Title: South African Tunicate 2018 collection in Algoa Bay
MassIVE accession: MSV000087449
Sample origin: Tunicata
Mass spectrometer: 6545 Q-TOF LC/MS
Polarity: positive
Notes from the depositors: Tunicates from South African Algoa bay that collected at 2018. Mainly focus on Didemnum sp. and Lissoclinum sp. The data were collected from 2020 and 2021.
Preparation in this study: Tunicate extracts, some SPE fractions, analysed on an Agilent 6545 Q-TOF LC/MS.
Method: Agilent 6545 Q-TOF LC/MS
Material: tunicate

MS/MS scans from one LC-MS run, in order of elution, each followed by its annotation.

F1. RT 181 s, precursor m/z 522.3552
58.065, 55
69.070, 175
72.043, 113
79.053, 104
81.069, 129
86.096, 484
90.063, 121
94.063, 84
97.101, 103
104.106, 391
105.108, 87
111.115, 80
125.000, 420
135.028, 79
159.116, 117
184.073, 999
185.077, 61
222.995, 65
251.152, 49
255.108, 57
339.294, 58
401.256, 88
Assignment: Fragment formulas: 125.000 C2H6O4P+, 104.106 C5H14NO+, 86.096 C5H12N+. LPC 18:1, C26H52NO7P, [M+H]+; lysophosphatidylcholine by its class-specific fragments. The chain is known only by its carbons and double bonds.

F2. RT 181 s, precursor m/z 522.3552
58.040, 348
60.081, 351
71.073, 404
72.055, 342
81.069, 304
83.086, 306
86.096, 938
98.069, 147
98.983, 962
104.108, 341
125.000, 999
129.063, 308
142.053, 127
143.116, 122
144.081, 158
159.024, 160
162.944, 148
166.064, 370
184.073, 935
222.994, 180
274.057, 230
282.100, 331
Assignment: Assigned ions: 166.064 C12H8N+, 125.000 C2H6O4P+, 86.096 C5H12N+. LPC 18:1, C26H52NO7P, [M+H]+; lysophosphatidylcholine by its class-specific fragments.

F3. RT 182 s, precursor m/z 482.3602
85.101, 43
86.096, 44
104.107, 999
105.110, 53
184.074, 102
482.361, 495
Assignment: Characteristic ions: 104.107 choline. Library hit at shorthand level: LPC O-16:0 | C24H52NO6P | [M+H]+. The spectrum does not separate it from PC O-16:0.

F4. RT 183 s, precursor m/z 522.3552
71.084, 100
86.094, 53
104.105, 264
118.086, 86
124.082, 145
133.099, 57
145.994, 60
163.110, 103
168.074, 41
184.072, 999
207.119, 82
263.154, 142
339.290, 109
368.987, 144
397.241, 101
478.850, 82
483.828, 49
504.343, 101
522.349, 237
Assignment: The ion is C26H53NO7P+. Confidence 1.00.

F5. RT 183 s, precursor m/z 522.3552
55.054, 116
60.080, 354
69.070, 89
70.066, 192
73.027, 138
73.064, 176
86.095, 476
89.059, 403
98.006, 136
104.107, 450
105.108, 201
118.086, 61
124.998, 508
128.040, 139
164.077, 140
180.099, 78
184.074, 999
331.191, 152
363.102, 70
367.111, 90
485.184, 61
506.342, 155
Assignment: Main product ions: 104.107 C5H14NO+, 86.095 C5H12N+. Level 3: LPC 18:1 | C26H52NO7P | [M+H]+. Double-bond position and branching are not determined.

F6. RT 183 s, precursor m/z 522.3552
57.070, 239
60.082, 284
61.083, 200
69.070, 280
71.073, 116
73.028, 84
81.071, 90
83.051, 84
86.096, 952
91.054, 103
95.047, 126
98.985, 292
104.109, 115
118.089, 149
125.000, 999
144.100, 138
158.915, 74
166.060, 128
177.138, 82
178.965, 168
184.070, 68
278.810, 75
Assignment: Main product ions: 125.000 C2H6O4P+, 98.985 H4O4P+, 86.096 C5H12N+, 60.082 C3H10N+. The ion is C26H53NO7P+. Confidence 0.99.

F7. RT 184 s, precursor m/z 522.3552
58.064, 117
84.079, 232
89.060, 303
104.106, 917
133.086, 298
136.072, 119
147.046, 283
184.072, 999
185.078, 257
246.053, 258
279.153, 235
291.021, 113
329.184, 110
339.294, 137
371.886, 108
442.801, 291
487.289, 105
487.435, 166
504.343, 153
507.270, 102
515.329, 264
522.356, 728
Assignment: Main product ions: 504.343 C26H51NO6P+, 246.053 C9H13NO5P+, 104.106 C5H14NO+. Fragments are those of a lysophosphatidylcholine. Mass fits LPC 18:1, C26H52NO7P, as [M+H]+.

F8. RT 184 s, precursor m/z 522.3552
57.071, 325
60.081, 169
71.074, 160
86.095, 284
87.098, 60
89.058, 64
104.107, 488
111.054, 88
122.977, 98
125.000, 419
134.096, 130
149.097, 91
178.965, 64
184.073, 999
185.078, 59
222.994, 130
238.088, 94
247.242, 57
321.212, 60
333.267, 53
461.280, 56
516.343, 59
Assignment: Fragment formulas: 125.000 C2H6O4P+, 104.107 C5H14NO+, 86.095 C5H12N+. Level 3: LPC 18:1 | C26H52NO7P | [M+H]+.

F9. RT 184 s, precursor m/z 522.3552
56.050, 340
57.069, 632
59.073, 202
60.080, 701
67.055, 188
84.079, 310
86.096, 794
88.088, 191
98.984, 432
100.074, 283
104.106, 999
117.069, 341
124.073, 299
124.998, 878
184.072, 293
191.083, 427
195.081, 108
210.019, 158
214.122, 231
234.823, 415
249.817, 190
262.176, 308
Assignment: Fragment formulas: 104.106 C5H14NO+, 86.096 C5H12N+, 60.080 C3H10N+, 57.069 C4H9+. The ion is C26H53NO7P+. Confidence 1.00.

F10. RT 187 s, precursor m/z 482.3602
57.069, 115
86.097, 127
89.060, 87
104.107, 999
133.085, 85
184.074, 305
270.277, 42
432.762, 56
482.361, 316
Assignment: Fragments: 104.107 C5H14NO+, 86.097 C5H12N+, 57.069 C4H9+. [M+H]+ of C24H52NO6P. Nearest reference: LPC O-16:0; the fit is partial.

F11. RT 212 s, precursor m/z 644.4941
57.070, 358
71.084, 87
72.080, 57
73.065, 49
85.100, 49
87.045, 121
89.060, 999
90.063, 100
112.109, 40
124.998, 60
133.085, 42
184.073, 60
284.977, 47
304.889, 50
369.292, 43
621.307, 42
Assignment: Peaks explained: 89.060 C4H9O2+, 57.070 C4H9+. Likely formula C32H66O11 ([M+NH4]+, ion C32H70NO11+). Confidence 0.91.
Possible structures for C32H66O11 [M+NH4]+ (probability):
CCCCCCCCCCCCOCCOCCOCCOCCOCCOCCOCCOCCOCCOCCO: 0.55
other: 0.45

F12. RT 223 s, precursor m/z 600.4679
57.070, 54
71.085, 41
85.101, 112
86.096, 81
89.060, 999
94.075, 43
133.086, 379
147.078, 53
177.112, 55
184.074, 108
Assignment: Main product ions: 177.112 C8H17O4+, 133.086 C6H13O3+, 89.060 C4H9O2+, 85.101 C6H13+, 71.085 C5H11+, 57.070 C4H9+. The ion is C30H66NO10+. Confidence 0.99.

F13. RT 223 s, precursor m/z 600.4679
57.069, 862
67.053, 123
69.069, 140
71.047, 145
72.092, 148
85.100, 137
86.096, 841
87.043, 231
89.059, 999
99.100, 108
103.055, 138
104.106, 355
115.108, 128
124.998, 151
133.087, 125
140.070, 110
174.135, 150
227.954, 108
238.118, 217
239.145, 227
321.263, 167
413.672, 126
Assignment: The ion is C30H66NO10+. Likely class: Organooxygen compounds. Confidence 1.00.

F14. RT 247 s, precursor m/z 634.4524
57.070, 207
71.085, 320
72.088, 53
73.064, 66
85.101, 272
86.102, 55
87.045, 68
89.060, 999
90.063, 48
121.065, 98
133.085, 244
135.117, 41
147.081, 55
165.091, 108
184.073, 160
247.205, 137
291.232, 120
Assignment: Assigned ions: 89.060 C4H9O2+, 85.101 C6H13+, 71.085 C5H11+. Formula C33H60O10, ion [M+NH4]+. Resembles Nonoxynol-9 (CCCCCCCCCc1ccc(OCCOCCOCCOCCOCCOCCOCCOCCOCCO)cc1) but not peak for peak; possibly an isomer.

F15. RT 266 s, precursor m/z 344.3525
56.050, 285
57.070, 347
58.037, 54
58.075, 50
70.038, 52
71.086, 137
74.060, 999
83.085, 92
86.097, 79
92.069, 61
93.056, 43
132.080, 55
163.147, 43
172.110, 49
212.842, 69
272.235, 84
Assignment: Fragment formulas: 83.085 C6H11+, 74.060 C3H8NO+, 71.086 C5H11+, 57.070 C4H9+, 56.050 C3H6N+. Likely formula C21H45NO2 ([M+H]+, ion C21H46NO2+). Confidence 0.93.

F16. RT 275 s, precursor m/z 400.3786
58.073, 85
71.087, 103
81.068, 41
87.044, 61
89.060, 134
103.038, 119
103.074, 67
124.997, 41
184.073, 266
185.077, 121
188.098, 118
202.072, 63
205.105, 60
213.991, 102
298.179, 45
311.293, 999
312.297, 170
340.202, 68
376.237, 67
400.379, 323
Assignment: The ion is C24H50NO3+. Confidence 0.91.
Possible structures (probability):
Lauric anhydride, CCCCCCCCCCCC(=O)OC(=O)CCCCCCCCCCC as [M+NH4]+: 0.11
2-hydroxyethyl-dimethyl-(2-octadecanoyloxyethyl)azanium, CCCCCCCCCCCCCCCCCC(=O)OCC[N+](C)(C)CCO as [M]+: 0.05
other: 0.84

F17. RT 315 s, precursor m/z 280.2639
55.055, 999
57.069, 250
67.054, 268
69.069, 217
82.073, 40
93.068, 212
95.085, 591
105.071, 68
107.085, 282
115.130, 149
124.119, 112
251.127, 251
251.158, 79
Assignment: The ion is C18H34NO+. Confidence 0.99.

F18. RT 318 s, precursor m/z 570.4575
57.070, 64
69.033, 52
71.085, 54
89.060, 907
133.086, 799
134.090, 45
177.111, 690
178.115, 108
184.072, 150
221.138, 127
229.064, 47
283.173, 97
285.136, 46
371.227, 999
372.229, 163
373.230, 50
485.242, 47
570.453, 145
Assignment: Likely formula C29H60O9 ([M+NH4]+, ion C29H64NO9+). Confidence 0.92.
Possible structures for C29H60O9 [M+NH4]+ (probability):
CCCCCCCCCCCC(C)OCCOCCOCCOCCOCCOCCOCCOCCO: 0.26
CCCCCCCCCCCCCOCCOCCOCCOCCOCCOCCOCCOCCO: 0.14
CCCCCCCCCCC(CC)OCCOCCOCCOCCOCCOCCOCCOCCO (in silico): 0.04
CCCCCCC(CCCCCC)OCCOCCOCCOCCOCCOCCOCCOCCO (in silico): 0.03
other: 0.53

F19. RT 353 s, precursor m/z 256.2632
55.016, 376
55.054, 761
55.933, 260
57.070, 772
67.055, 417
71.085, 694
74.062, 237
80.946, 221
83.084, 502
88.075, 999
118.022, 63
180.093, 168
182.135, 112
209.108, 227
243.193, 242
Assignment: Main product ions: 88.075 C4H10NO+, 71.085 C5H11+, 57.070 C4H9+, 55.054 C4H7+. Likely formula C16H33NO ([M+H]+, ion C16H34NO+). Confidence 0.94.

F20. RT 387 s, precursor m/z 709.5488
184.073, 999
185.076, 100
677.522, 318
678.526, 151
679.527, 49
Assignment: The ion is C37H78N2O8P+. Confidence 0.91.

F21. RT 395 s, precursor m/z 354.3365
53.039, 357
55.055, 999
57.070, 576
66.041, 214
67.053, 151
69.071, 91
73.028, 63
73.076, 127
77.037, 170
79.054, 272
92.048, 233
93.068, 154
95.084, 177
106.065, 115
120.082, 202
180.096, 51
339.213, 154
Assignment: Assigned ions: 106.065 C7H8N+, 79.054 C6H7+, 73.028 C3H5O2+, 57.070 C4H9+, 55.055 C4H7+, 53.039 C4H5+. The ion is C22H44NO2+. Confidence 0.92.
Possible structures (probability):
N-hydroxydocos-13-enamide, CCCCCCCCC=CCCCCCCCCCCCC(=O)NO as [M+H]+: 0.17
[(Z)-octadec-9-enyl] 2-methylprop-2-enoate, C=C(C)C(=O)OCCCCCCCCC=CCCCCCCCC as [M+NH4]+: 0.05
N-(2-ethoxyethyl)octadec-9-enamide, CCCCCCCCC=CCCCCCCCC(=O)NCCOCC as [M+H]+: 0.04
other: 0.74

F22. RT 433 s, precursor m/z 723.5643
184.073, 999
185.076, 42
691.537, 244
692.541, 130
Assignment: The ion is C38H80N2O8P+. Confidence 0.91.

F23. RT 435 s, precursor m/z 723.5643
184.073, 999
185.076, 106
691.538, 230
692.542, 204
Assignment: The ion is C38H80N2O8P+. Confidence 0.91.

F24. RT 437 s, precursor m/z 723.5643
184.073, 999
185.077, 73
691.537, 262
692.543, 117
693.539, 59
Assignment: The ion is C38H80N2O8P+. Confidence 0.91.

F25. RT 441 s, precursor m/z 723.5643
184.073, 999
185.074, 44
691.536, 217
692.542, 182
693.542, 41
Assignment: The ion is C38H80N2O8P+. Confidence 0.91.
